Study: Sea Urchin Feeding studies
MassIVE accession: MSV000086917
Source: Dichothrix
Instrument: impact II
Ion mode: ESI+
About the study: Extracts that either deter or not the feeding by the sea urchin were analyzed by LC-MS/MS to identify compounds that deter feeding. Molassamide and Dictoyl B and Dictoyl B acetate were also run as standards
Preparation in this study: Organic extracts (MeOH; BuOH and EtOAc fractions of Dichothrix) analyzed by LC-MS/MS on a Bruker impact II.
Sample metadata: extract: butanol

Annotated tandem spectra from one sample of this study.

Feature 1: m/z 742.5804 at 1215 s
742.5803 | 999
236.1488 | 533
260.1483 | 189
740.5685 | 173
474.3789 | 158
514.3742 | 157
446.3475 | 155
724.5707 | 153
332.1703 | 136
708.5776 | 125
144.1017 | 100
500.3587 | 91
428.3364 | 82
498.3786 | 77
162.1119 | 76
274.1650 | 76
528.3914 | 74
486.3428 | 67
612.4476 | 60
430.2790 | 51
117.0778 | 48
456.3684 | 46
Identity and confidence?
Level 4: C42H79NO9 | [M+H]+.
Peak formulas, by exact mass: 742.5803: C42H80NO9+ precursor | 724.5707: C42H78NO8+ (loss of H2O) | 612.4476: C34H62NO8+ | 514.3742: C28H52NO7+ | 500.3587: C27H50NO7+ | 498.3786: C28H52NO6+ | 486.3428: C26H48NO7+ | 474.3789: C26H52NO6+ | 456.3684: C26H50NO5+ | 446.3475: C24H48NO6+ | 430.2790: C22H40NO7+ | 428.3364: C24H46NO5+ | 332.1703: C15H26NO7+ | 274.1650: C13H24NO5+ | 260.1483: C12H22NO5+ | 236.1488: C10H22NO5+ | 162.1119: C7H16NO3+ | 144.1017: C7H14NO2+

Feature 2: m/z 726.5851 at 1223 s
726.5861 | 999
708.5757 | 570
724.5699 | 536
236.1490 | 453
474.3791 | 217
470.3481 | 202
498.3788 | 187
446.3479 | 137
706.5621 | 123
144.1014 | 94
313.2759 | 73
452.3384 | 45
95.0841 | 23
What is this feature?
Tentative composition C42H80NO8+. Confidence 0.58.
Peak formulas, by exact mass: 726.5861: C42H80NO8+ precursor | 708.5757: C42H78NO7+ (loss of H2O) | 498.3788: C28H52NO6+ | 474.3791: C26H52NO6+ | 470.3481: C26H48NO6+ | 452.3384: C26H46NO5+ | 446.3479: C24H48NO6+ | 313.2759: C22H35N+• | 236.1490: C10H22NO5+ | 144.1014: C7H14NO2+

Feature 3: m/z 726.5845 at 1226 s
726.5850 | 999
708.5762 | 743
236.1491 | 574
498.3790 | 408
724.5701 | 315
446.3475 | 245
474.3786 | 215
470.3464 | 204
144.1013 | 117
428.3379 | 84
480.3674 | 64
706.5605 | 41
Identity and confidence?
Tentative composition C42H80NO8+. Confidence 0.58.
Peak formulas, by exact mass: 726.5850: C42H80NO8+ precursor | 708.5762: C42H78NO7+ (loss of H2O) | 498.3790: C28H52NO6+ | 480.3674: C28H50NO5+ | 474.3786: C26H52NO6+ | 470.3464: C26H48NO6+ | 446.3475: C24H48NO6+ | 428.3379: C24H46NO5+ | 236.1491: C10H22NO5+ | 144.1013: C7H14NO2+

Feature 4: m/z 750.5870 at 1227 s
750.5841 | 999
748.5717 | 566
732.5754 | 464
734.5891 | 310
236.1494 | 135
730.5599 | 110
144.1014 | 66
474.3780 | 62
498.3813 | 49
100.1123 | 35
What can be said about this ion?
Precursor ion composition C44H80NO8+; no structure assigned.
Peak formulas, by exact mass: 750.5841: C44H80NO8+ precursor | 732.5754: C44H78NO7+ (loss of H2O) | 474.3780: C26H52NO6+ | 236.1494: C10H22NO5+ | 144.1014: C7H14NO2+ | 100.1123: C6H14N+

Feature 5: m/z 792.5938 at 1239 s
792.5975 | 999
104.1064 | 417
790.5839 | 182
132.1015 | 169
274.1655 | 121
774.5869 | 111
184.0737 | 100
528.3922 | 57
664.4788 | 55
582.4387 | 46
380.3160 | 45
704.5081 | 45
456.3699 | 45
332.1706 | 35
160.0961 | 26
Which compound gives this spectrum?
No confident match or formula.

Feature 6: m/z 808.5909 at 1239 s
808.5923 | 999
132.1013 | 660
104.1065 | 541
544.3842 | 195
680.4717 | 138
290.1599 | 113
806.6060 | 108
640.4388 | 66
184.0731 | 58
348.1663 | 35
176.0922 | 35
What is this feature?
No annotation.

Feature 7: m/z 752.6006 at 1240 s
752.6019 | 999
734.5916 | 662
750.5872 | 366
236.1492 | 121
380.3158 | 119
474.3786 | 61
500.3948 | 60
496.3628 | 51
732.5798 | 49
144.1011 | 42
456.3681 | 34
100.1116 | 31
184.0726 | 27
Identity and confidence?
Best formula C44H81NO8 as [M+H]+; not identified further.
Peak formulas, by exact mass: 752.6019: C44H82NO8+ precursor | 734.5916: C44H80NO7+ (loss of H2O) | 500.3948: C28H54NO6+ | 496.3628: C28H50NO6+ | 474.3786: C26H52NO6+ | 456.3681: C26H50NO5+ | 380.3158: C23H42NO3+ | 236.1492: C10H22NO5+ | 144.1011: C7H14NO2+ | 100.1116: C6H14N+

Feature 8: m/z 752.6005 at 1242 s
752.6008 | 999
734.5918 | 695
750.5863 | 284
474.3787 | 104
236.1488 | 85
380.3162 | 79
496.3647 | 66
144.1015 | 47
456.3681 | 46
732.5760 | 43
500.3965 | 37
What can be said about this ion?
C44H82NO8+ fits the precursor and fragments; [M+H]+ of C44H81NO8. Structure not assigned.
Peak formulas, by exact mass: 752.6008: C44H82NO8+ precursor | 734.5918: C44H80NO7+ (loss of H2O) | 496.3647: C28H50NO6+ | 474.3787: C26H52NO6+ | 456.3681: C26H50NO5+ | 380.3162: C23H42NO3+ | 236.1488: C10H22NO5+ | 144.1015: C7H14NO2+

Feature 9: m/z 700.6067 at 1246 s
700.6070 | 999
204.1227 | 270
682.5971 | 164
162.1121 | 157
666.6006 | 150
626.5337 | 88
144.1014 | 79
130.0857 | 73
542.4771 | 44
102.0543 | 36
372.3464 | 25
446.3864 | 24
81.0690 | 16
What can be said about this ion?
The ion is C41H82NO7+. Confidence 0.94.
Peak formulas, by exact mass: 700.6070: C41H82NO7+ precursor | 682.5971: C41H80NO6+ (loss of H2O) | 626.5337: C37H72NO6+ (loss of C4H10O) | 542.4771: C32H64NO5+ | 372.3464: C22H46NO3+ | 204.1227: C9H18NO4+ | 162.1121: C7H16NO3+ | 144.1014: C7H14NO2+ | 130.0857: C6H12NO2+ | 102.0543: C4H8NO2+ | 81.0690: C6H9+

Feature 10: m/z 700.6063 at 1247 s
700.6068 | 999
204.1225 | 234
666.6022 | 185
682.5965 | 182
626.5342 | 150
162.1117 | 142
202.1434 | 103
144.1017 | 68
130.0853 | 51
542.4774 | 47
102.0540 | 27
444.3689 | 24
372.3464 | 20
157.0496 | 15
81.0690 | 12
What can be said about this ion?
The ion is C41H82NO7+. Confidence 0.94.
Peak formulas, by exact mass: 700.6068: C41H82NO7+ precursor | 682.5965: C41H80NO6+ (loss of H2O) | 626.5342: C37H72NO6+ (loss of C4H10O) | 542.4774: C32H64NO5+ | 444.3689: C25H50NO5+ | 372.3464: C22H46NO3+ | 204.1225: C9H18NO4+ | 202.1434: C10H20NO3+ | 162.1117: C7H16NO3+ | 157.0496: C7H9O4+ | 144.1017: C7H14NO2+ | 130.0853: C6H12NO2+ | 102.0540: C4H8NO2+ | 81.0690: C6H9+

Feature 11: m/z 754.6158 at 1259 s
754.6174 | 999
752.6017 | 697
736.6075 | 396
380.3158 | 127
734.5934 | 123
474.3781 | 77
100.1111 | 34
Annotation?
C44H84NO8+ fits the precursor and fragments; [M+H]+ of C44H83NO8. Structure not assigned.
Peak formulas, by exact mass: 754.6174: C44H84NO8+ precursor | 736.6075: C44H82NO7+ (loss of H2O) | 474.3781: C26H52NO6+ | 380.3158: C23H42NO3+ | 100.1111: C6H14N+

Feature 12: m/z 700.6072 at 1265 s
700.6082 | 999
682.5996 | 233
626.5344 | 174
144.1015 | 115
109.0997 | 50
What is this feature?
The ion is C41H82NO7+. Confidence 0.93.
Peak formulas, by exact mass: 700.6082: C41H82NO7+ precursor | 682.5996: C41H80NO6+ (loss of H2O) | 626.5344: C37H72NO6+ (loss of C4H10O) | 144.1015: C7H14NO2+
Candidates for C41H81NO7 [M+H]+, with the chance of each: CCCCCCCCCCCCCCC(C)C(=O)N(CC(O)CC1OC(CO)C(O)C(O)C1O)C(C)CCCCCCCCCCCCC, p=0.28 | CCCCCCCCCCCCCCCC(=O)NC(CCCCCCCCCCCCCCC)CC(O)CC1OC(CO)C(O)C(O)C1O, p=0.10 | CCCCCCCCCCCCCCCCCCCCCCCCCC(=O)NC(CC1OC(CO)C(O)C(O)C1O)C(O)CCCCCC, p=0.08 | none of these, p=0.54

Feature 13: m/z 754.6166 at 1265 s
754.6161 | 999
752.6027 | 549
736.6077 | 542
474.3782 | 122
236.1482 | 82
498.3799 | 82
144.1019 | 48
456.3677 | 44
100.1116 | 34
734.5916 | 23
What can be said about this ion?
Best formula C44H83NO8 as [M+H]+; not identified further.
Peak formulas, by exact mass: 754.6161: C44H84NO8+ precursor | 736.6077: C44H82NO7+ (loss of H2O) | 498.3799: C28H52NO6+ | 474.3782: C26H52NO6+ | 456.3677: C26H50NO5+ | 236.1482: C10H22NO5+ | 144.1019: C7H14NO2+ | 100.1116: C6H14N+

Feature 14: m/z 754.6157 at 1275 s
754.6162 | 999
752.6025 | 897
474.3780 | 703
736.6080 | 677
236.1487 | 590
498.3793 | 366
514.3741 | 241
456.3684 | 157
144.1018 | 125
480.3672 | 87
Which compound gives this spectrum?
Formula only (level 4): C44H83NO8, [M+H]+.
Peak formulas, by exact mass: 754.6162: C44H84NO8+ precursor | 736.6080: C44H82NO7+ (loss of H2O) | 514.3741: C28H52NO7+ | 498.3793: C28H52NO6+ | 480.3672: C28H50NO5+ | 474.3780: C26H52NO6+ | 456.3684: C26H50NO5+ | 236.1487: C10H22NO5+ | 144.1018: C7H14NO2+

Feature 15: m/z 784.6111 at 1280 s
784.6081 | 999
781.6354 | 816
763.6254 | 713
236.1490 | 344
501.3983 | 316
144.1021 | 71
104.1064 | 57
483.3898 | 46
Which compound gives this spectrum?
Level 3: DGTS 38:6 | C48H81NO7 | [M+H]+.
Peak formulas, by exact mass: 784.6081: C48H82NO7+ precursor | 236.1490: C10H22NO5+ | 144.1021: C7H14NO2+

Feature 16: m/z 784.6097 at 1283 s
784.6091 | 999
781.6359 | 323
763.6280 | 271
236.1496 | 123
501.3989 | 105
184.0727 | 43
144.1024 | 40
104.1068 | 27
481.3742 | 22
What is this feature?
DGTS 38:6, C48H81NO7, [M+H]+; DGTS or DGTA betaine lipid by its class-specific fragments.
Peak formulas, by exact mass: 784.6091: C48H82NO7+ precursor | 236.1496: C10H22NO5+ | 144.1024: C7H14NO2+

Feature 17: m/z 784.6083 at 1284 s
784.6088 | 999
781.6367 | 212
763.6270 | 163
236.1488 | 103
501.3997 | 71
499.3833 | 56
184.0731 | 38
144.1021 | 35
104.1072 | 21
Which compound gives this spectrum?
DGTS or DGTA betaine lipid; DGTS 38:6; C48H81NO7; [M+H]+.
Peak formulas, by exact mass: 784.6088: C48H82NO7+ precursor | 236.1488: C10H22NO5+ | 144.1021: C7H14NO2+

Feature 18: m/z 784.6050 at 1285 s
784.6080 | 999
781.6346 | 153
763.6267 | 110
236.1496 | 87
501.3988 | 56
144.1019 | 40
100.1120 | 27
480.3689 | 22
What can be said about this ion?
DGTS or DGTA betaine lipid; DGTS 38:6; C48H81NO7; [M+H]+.
Peak formulas, by exact mass: 784.6080: C48H82NO7+ precursor | 480.3689: C28H50NO5+ | 236.1496: C10H22NO5+ | 144.1019: C7H14NO2+ | 100.1120: C6H14N+

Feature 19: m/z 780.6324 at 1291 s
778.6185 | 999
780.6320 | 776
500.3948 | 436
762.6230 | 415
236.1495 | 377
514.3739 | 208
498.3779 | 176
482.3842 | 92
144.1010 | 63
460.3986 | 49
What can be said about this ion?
Unknown.

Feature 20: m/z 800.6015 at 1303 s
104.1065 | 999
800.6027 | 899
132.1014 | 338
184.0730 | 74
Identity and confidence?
Tentative composition C48H82NO8+.
Peak formulas, by exact mass: 800.6027: C48H82NO8+ precursor | 132.1014: C6H14NO2+ | 104.1065: C5H14NO+

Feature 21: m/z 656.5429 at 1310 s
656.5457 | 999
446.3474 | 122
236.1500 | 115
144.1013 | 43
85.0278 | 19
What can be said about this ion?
Likely formula C38H73NO7 ([M+H]+, ion C38H74NO7+). Confidence 0.99.
Peak formulas, by exact mass: 656.5457: C38H74NO7+ precursor | 446.3474: C24H48NO6+ | 236.1500: C10H22NO5+ | 144.1013: C7H14NO2+ | 85.0278: C4H5O2+

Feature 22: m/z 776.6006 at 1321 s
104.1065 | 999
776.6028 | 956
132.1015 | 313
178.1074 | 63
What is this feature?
Tentative composition C46H82NO8+.
Peak formulas, by exact mass: 776.6028: C46H82NO8+ precursor | 178.1074: C7H16NO4+ | 132.1015: C6H14NO2+ | 104.1065: C5H14NO+

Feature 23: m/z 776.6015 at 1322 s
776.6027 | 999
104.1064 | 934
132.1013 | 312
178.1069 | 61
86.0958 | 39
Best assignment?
Tentative composition C46H82NO8+.
Peak formulas, by exact mass: 776.6027: C46H82NO8+ precursor | 178.1069: C7H16NO4+ | 132.1013: C6H14NO2+ | 104.1064: C5H14NO+ | 86.0958: C5H12N+

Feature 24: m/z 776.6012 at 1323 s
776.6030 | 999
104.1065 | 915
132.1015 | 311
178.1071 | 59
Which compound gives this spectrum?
Tentative composition C46H82NO8+.
Peak formulas, by exact mass: 776.6030: C46H82NO8+ precursor | 178.1071: C7H16NO4+ | 132.1015: C6H14NO2+ | 104.1065: C5H14NO+

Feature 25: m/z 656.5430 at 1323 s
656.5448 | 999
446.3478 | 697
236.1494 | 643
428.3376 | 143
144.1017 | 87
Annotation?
Lipid: DGTS 28:0 (C38H73NO7, [M+H]+).
Peak formulas, by exact mass: 656.5448: C38H74NO7+ precursor | 446.3478: C24H48NO6+ | 428.3376: C24H46NO5+ | 236.1494: C10H22NO5+ | 144.1017: C7H14NO2+
